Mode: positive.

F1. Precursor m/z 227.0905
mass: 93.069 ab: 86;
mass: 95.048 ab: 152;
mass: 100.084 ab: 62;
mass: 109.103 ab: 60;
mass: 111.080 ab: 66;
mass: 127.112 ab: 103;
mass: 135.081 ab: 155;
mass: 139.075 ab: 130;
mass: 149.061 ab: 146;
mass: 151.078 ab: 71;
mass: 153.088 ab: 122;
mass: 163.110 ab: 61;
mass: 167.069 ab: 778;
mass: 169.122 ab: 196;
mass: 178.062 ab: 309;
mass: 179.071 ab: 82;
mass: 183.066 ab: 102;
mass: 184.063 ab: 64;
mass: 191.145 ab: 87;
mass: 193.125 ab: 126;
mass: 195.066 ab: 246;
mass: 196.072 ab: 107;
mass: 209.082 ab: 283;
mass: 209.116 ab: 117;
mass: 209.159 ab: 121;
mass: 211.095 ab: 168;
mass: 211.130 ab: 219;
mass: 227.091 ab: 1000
The ion is C11H15O5+. (p = 0.98). RT 2.3 min.
Annotated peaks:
- 93.069 C7H9+ (C4H6O5 lost)
- 111.080 C7H11O+ (C4H4O4 lost)
- 127.112 C8H15O+ (C3O4 lost)
- 135.081 C9H11O+ (C2H4O4 lost)
- 139.075 C8H11O2+ (C3H4O3 lost)
- 167.069 C9H11O3+ (C2H4O2 lost)
- 178.062 C10H10O3+•
- 179.071 C10H11O3+ (CH4O2 lost)
- 183.066 C9H11O4+ (C2H4O lost)
- 195.066 C10H11O4+ (CH4O lost)
- 196.072 C10H12O4+•
- 227.091 C11H15O5+ precursor

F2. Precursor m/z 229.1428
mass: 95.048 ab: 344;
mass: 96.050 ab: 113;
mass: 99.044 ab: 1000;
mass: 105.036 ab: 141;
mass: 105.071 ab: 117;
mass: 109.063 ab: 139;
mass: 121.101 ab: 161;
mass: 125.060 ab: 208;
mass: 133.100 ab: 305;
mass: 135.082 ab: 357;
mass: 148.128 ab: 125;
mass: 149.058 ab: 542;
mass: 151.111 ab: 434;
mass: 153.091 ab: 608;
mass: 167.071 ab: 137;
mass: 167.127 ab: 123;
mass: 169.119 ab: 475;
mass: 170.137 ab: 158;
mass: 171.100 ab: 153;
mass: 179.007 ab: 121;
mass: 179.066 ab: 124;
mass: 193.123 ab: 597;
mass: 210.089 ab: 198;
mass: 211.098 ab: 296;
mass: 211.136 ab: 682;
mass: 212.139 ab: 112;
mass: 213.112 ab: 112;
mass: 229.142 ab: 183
Ion C12H21O4+, likely [M+H]+ of C12H20O4; structure open. (p = 0.93). RT 2.4 min.
Annotated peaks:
- 95.048 C6H7O+ (C6H14O3 lost)
- 99.044 C5H7O2+ (C7H14O2 lost)
- 121.101 C9H13+ (C3H8O4 lost)
- 125.060 C7H9O2+ (C5H12O2 lost)
- 133.100 C10H13+ (C2H8O4 lost)
- 151.111 C10H15O+ (C2H6O3 lost)
- 153.091 C9H13O2+ (C3H8O2 lost)
- 167.071 C9H11O3+ (C3H10O lost)
- 171.100 C9H15O3+ (C3H6O lost)
- 193.123 C12H17O2+ (2 H2O lost)
- 213.112 C11H17O4+ (CH4 lost)
- 229.142 C12H21O4+ precursor

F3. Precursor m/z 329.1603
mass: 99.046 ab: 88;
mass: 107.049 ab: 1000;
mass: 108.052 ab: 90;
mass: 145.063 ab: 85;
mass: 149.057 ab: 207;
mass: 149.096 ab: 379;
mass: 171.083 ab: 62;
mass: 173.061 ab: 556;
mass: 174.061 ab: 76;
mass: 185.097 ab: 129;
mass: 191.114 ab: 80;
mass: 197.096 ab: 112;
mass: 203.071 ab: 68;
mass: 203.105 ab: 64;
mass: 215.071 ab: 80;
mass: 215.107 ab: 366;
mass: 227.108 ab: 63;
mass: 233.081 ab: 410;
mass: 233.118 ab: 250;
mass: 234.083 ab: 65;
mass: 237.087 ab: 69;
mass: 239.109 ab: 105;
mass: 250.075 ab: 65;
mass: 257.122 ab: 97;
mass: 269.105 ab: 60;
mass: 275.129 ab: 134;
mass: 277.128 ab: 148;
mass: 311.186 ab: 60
Ion C16H25O7+, likely [M+H]+ of C16H24O7; structure open. (p = 0.96). RT 2.6 min.
Possible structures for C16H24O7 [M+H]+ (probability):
- Rhododendrin, CC(CCc1ccc(O)cc1)OC1OC(CO)C(O)C(O)C1O: 0.24
- CC(O)CCc1ccc(OC2OC(CO)C(O)C(O)C2O)cc1: 0.03
- other: 0.73
Annotated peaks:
- 107.049 C7H7O+
- 149.096 C10H13O+ (C6H12O6 lost)
- 185.097 C13H13O+ (C3H12O6 lost)
- 197.096 C14H13O+ (C2H12O6 lost)
- 203.105 C13H15O2+ (C3H10O5 lost)
- 215.071 C13H11O3+ (C3H14O4 lost)
- 215.107 C14H15O2+ (C2H10O5 lost)
- 227.108 C15H15O2+ (CH10O5 lost)
- 233.081 C13H13O4+ (C3H12O3 lost)
- 233.118 C14H17O3+ (C2H8O4 lost)
- 275.129 C16H19O4+ (3 H2O lost)
- 277.128 C12H21O7+ (C4H4 lost)

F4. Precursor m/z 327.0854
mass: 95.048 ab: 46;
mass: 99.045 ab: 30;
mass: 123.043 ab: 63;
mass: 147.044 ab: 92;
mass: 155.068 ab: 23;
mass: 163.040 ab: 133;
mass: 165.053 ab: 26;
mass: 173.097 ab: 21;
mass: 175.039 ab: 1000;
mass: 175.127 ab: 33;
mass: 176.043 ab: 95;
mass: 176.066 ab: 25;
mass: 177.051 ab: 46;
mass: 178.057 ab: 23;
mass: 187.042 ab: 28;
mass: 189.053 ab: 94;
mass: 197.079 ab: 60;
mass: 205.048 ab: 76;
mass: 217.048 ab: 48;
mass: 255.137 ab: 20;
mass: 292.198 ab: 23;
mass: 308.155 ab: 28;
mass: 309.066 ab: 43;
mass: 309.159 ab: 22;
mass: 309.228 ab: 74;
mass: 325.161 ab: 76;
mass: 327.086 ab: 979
The ion is C18H15O6+. (p = 1.00). RT 2.8 min.
Annotated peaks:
- 95.048 C6H7O+
- 123.043 C7H7O2+
- 147.044 C9H7O2+ (C9H8O4 lost)
- 163.040 C9H7O3+ (C9H8O3 lost)
- 175.039 C10H7O3+ (C8H8O3 lost)
- 189.053 C11H9O3+ (C7H6O3 lost)
- 205.048 C11H9O4+ (C7H6O2 lost)
- 217.048 C12H9O4+ (C6H6O2 lost)
- 327.086 C18H15O6+ precursor

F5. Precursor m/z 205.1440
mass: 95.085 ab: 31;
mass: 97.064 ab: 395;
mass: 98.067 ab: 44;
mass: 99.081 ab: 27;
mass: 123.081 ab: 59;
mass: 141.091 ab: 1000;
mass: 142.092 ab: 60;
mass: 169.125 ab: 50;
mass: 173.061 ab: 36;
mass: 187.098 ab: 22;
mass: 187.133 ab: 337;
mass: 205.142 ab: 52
Ion C10H21O4+, likely [M+H]+ of C10H20O4; structure open. (p = 0.93). RT 2.8 min.
Annotated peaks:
- 97.064 C6H9O+ (C4H12O3 lost)
- 123.081 C8H11O+ (C2H10O3 lost)
- 141.091 C8H13O2+ (C2H8O2 lost)
- 187.133 C10H19O3+ (H2O lost)
- 205.142 C10H21O4+ precursor

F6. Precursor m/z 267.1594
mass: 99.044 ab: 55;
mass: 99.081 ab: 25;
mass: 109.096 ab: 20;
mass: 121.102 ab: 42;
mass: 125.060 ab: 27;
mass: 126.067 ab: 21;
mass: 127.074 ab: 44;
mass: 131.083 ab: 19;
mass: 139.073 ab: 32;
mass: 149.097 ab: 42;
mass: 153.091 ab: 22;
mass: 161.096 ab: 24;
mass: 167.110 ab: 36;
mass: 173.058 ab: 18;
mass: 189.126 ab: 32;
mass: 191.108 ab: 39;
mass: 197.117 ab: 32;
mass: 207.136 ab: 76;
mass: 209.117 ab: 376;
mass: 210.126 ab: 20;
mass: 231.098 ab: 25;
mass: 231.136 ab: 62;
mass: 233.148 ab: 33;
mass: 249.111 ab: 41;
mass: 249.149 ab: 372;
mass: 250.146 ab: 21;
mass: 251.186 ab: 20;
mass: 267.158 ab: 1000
The ion is C15H23O4+. (p = 1.00). RT 3.2 min.
Annotated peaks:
- 99.044 C5H7O2+ (C10H16O2 lost)
- 99.081 C6H11O+ (C9H12O3 lost)
- 125.060 C7H9O2+ (C8H14O2 lost)
- 127.074 C7H11O2+ (C8H12O2 lost)
- 149.097 C10H13O+ (C5H10O3 lost)
- 153.091 C9H13O2+ (C6H10O2 lost)
- 161.096 C11H13O+ (C4H10O3 lost)
- 189.126 C13H17O+ (C2H6O3 lost)
- 191.108 C12H15O2+ (C3H8O2 lost)
- 197.117 C11H17O3+ (C4H6O lost)
- 207.136 C13H19O2+ (C2H4O2 lost)
- 209.117 C12H17O3+ (C3H6O lost)
- 249.149 C15H21O3+ (H2O lost)
- 267.158 C15H23O4+ precursor

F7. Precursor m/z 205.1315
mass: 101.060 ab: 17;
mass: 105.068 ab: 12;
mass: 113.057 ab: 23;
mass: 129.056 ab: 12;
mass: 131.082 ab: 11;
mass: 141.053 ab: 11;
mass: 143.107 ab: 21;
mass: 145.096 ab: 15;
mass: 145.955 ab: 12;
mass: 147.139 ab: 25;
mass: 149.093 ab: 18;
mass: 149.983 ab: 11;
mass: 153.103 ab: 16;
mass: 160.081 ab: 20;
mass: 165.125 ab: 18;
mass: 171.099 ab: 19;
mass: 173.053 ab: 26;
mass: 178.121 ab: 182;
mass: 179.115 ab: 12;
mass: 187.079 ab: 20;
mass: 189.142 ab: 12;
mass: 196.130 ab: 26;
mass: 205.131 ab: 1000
Ion C10H18N2NaO+, likely [M+Na]+ of C10H18N2O; structure open. This ion alone may not settle the call. (p = 0.92). RT 3.3 min.
Annotated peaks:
- 149.093 C8H14NaO+ (C2H4N2 lost)
- 153.103 C8H13N2O+ (C2H5Na lost)
- 165.125 C9H18NaO+ (CN2 lost)
- 178.121 C9H17NNaO+ (HCN lost)
- 179.115 C8H16N2NaO+ (C2H2 lost)
- 205.131 C10H18N2NaO+ precursor

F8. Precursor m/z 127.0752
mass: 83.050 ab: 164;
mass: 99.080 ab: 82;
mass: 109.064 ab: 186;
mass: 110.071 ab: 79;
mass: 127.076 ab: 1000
Ion C7H11O2+, likely [M+H]+ of C7H10O2; structure open. (p = 0.91). RT 3.6 min.
Possible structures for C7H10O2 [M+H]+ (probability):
- 2-[2-(2-oxoethyl)cyclopropyl]acetaldehyde, O=CCC1CC1CC=O: 0.15
- 5-oxohept-6-enal, C=CC(=O)CCCC=O: 0.08
- 4-ethylcyclopentane-1,3-dione, CCC1CC(=O)CC1=O: 0.07
- other: 0.70
Annotated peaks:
- 83.050 C5H7O+ (C2H4O lost)
- 99.080 C6H11O+ (CO lost)
- 109.064 C7H9O+ (H2O lost)
- 127.076 C7H11O2+ precursor

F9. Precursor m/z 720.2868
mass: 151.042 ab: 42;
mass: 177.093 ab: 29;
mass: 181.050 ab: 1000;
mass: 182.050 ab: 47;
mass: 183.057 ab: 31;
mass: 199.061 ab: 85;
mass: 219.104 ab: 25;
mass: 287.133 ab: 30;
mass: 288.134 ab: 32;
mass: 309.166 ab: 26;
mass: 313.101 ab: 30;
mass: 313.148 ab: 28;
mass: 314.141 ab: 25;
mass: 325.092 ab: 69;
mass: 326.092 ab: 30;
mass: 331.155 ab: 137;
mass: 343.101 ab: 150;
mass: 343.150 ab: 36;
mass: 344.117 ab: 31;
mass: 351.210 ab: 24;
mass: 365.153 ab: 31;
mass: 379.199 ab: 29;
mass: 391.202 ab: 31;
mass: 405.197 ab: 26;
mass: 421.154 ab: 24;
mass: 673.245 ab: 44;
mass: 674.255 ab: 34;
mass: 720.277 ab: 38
Ion C35H46NO15+, likely [M+NH4]+ of C35H42O15; structure open. (p = 0.94). RT 3.7 min.
Possible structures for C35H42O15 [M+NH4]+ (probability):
- COc1cc(C2Oc3c(OC)cc(CCCO)cc3C2COC2OC(COC(=O)c3cc(OC)c(O)c(OC)c3)C(O)C(O)C2O)ccc1O (in silico): 0.15
- COc1cc(C2Oc3c(OC)cc(CCCO)cc3C2CO)ccc1OC1OC(COC(=O)c2cc(OC)c(O)c(OC)c2)C(O)C(O)C1O (in silico): 0.06
- other: 0.79
Annotated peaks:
- 181.050 C9H9O4+
- 199.061 C9H11O5+
- 325.092 C15H17O8+
- 331.155 C19H23O5+
- 343.101 C15H19O9+
- 673.245 C34H41O14+ (CH5NO lost)

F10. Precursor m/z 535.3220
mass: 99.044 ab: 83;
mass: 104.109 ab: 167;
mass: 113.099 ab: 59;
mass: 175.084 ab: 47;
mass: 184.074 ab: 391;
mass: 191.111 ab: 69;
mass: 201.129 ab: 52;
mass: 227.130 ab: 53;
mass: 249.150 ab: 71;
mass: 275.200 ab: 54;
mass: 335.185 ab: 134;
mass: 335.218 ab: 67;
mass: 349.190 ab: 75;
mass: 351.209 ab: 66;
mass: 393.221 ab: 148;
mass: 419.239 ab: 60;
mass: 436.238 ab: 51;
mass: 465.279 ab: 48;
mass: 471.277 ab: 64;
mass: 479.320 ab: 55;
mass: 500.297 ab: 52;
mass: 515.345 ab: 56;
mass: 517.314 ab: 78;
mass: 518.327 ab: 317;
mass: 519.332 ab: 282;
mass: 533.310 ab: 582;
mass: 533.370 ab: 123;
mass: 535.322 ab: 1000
No annotation. RT 5.0 min.

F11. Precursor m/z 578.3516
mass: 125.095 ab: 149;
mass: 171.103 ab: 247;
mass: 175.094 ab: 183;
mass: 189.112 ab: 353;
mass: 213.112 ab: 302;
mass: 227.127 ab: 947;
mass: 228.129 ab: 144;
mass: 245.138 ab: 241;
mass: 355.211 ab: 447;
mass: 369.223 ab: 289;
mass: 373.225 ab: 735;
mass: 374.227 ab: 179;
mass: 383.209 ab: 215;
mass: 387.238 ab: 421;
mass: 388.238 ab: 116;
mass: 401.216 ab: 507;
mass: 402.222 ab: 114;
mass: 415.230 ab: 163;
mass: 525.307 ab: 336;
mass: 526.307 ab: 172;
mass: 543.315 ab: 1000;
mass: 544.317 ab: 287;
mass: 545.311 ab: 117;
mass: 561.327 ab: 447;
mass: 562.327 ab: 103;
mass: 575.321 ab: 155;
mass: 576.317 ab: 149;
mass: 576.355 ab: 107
The ion is C28H52NO11+. (p = 0.93). RT 5.2 min.
Annotated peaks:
- 125.095 C8H13O+
- 171.103 C12H13N+•
- 189.112 C9H17O4+
- 213.112 C11H17O4+
- 227.127 C12H19O4+
- 245.138 C12H21O5+
- 355.211 C19H31O6+
- 373.225 C19H33O7+
- 387.238 C20H35O7+ (C8H17NO4 lost)
- 401.216 C20H33O8+ (C8H19NO3 lost)
- 415.230 C21H35O8+ (C7H17NO3 lost)
- 525.307 C28H45O9+ (2 H2O + NH3 lost)
- 543.315 C28H47O10+ (H2O + NH3 lost)
- 561.327 C28H49O11+ (NH3 lost)

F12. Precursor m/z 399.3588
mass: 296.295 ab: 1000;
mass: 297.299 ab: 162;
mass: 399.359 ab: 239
Ion C23H47N2O3+, likely [M+H]+ of C23H46N2O3; structure open. (p = 0.93). RT 6.1 min.
Possible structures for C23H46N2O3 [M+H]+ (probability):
- pendecamaine, CCCCCCCCCCCCCCCC(=O)NCCC[N+](C)(C)CC(=O)[O-]: 0.62
- other: 0.38
Annotated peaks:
- 296.295 C19H38NO+ (C4H9NO2 lost)
- 399.359 C23H47N2O3+ precursor

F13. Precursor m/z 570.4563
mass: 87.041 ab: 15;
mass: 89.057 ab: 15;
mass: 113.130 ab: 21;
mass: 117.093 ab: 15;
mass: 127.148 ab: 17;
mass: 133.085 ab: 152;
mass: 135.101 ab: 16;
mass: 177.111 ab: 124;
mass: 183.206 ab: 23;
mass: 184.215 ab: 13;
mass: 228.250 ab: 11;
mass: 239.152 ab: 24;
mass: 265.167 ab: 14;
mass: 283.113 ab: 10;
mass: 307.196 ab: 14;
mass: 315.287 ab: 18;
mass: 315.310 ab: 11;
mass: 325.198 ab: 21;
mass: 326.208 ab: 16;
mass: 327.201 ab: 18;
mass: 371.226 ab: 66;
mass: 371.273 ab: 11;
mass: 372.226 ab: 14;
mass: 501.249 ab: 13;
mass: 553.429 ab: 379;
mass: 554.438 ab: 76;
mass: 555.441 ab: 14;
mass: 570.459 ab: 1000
Ion C29H64NO9+, likely [M+NH4]+ of C29H60O9; structure open. (p = 0.92). RT 6.9 min.
Possible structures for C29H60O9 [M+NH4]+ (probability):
- CCCCCCCCCCCCCOCCOCCOCCOCCOCCOCCOCCOCCO: 0.33
- CC(C)CCCCCCCCCCOCCOCCOCCOCCOCCOCCOCCOCCO: 0.07
- other: 0.60
Annotated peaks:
- 127.148 C9H19+
- 133.085 C6H13O3+
- 135.101 C6H15O3+
- 177.111 C8H17O4+
- 327.201 C14H31O8+
- 371.226 C16H35O9+ (C13H29N lost)
- 553.429 C29H61O9+ (NH3 lost)
- 570.459 C29H64NO9+ precursor

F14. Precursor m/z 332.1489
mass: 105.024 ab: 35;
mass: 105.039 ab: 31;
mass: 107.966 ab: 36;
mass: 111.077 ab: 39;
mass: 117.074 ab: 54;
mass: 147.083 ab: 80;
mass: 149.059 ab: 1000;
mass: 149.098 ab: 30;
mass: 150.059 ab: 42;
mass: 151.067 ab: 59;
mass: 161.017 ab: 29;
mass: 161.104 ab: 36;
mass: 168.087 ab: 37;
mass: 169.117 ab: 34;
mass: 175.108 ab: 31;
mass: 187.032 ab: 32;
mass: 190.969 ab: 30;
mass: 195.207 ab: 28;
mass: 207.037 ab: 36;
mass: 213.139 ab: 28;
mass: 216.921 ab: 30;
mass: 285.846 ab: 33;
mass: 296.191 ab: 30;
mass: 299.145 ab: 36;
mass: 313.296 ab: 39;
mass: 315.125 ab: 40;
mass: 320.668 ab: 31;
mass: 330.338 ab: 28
The ion is C18H22NO5+. (p = 0.92). RT 8.4 min.
Annotated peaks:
- 149.059 C9H9O2+ (C9H13NO3 lost)

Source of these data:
Organism listed for the study: Homo sapiens
MS platform: maXis
Preparation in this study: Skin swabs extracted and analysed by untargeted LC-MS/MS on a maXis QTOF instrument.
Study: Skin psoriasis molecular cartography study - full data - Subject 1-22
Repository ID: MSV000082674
